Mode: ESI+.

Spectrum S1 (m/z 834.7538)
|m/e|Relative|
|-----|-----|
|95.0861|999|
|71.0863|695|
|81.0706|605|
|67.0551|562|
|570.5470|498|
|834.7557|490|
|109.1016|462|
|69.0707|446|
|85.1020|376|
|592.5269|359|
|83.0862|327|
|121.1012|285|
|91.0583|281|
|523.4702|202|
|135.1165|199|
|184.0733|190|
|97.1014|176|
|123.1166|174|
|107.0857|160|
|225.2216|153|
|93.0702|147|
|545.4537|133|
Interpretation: Composition C52H100NO6+; not identified further. (p = 0.97). Retention 23.1 min.
Assigned peaks: 67.0551 C5H7+ | 69.0707 C5H9+ | 71.0863 C5H11+ | 81.0706 C6H9+ | 83.0862 C6H11+ | 85.1020 C6H13+ | 93.0702 C7H9+ | 95.0861 C7H11+ | 97.1014 C7H13+ | 107.0857 C8H11+ | 109.1016 C8H13+ | 121.1012 C9H13+ | 123.1166 C9H15+ | 135.1165 C10H15+ | 184.0733 C9H12O4+• | 225.2216 C15H29O+ | 570.5470 C35H72NO4+ | 834.7557 C52H100NO6+ (precursor)

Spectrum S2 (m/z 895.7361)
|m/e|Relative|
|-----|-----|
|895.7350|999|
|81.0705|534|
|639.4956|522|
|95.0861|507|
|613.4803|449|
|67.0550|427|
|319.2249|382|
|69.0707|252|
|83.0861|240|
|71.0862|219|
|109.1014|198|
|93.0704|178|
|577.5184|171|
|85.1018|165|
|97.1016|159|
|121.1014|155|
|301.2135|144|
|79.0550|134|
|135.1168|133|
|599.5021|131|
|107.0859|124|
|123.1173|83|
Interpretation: Best ion formula, uncertain: C55H100NaO7+. Retention 24.4 min.
Assigned peaks: 67.0550 C5H7+ | 69.0707 C5H9+ | 71.0862 C5H11+ | 79.0550 C6H7+ | 81.0705 C6H9+ | 83.0861 C6H11+ | 85.1018 C6H13+ | 93.0704 C7H9+ | 95.0861 C7H11+ | 97.1016 C7H13+ | 107.0859 C8H11+ | 109.1014 C8H13+ | 121.1014 C9H13+ | 123.1173 C9H15+ | 135.1168 C10H15+ | 319.2249 C18H32NaO3+ | 577.5184 C35H70NaO4+ | 599.5021 C37H68NaO4+ | 895.7350 C55H100NaO7+ (precursor)

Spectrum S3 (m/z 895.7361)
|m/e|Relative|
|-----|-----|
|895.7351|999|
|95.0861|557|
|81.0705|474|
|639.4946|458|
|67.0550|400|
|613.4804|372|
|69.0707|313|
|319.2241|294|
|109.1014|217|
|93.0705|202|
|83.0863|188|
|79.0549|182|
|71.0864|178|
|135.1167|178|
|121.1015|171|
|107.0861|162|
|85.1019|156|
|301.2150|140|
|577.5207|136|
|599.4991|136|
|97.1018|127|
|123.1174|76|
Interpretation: Best ion formula, uncertain: C55H100NaO7+. Retention 24.4 min.
Assigned peaks: 67.0550 C5H7+ | 69.0707 C5H9+ | 71.0864 C5H11+ | 79.0549 C6H7+ | 81.0705 C6H9+ | 83.0863 C6H11+ | 85.1019 C6H13+ | 93.0705 C7H9+ | 95.0861 C7H11+ | 97.1018 C7H13+ | 107.0861 C8H11+ | 109.1014 C8H13+ | 121.1015 C9H13+ | 123.1174 C9H15+ | 135.1167 C10H15+ | 301.2150 C18H30NaO2+ | 895.7351 C55H100NaO7+ (precursor)

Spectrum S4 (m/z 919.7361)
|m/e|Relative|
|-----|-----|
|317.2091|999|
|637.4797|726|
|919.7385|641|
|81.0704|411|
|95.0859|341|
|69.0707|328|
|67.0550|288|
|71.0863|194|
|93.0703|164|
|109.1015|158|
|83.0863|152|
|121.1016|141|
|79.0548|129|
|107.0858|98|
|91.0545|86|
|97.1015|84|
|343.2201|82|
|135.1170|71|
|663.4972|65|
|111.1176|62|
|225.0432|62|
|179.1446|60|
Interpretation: Best ion formula, uncertain: C57H100NaO7+. Retention 24.7 min.
Assigned peaks: 67.0550 C5H7+ | 69.0707 C5H9+ | 71.0863 C5H11+ | 79.0548 C6H7+ | 81.0704 C6H9+ | 83.0863 C6H11+ | 91.0545 C7H7+ | 93.0703 C7H9+ | 95.0859 C7H11+ | 97.1015 C7H13+ | 107.0858 C8H11+ | 109.1015 C8H13+ | 111.1176 C8H15+ | 121.1016 C9H13+ | 135.1170 C10H15+ | 179.1446 C12H19O+ | 317.2091 C18H30NaO3+ | 663.4972 C41H68NaO5+ | 919.7385 C57H100NaO7+ (precursor)

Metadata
Organism: Homo sapiens
Acquired on: Q Exactive Plus
Sample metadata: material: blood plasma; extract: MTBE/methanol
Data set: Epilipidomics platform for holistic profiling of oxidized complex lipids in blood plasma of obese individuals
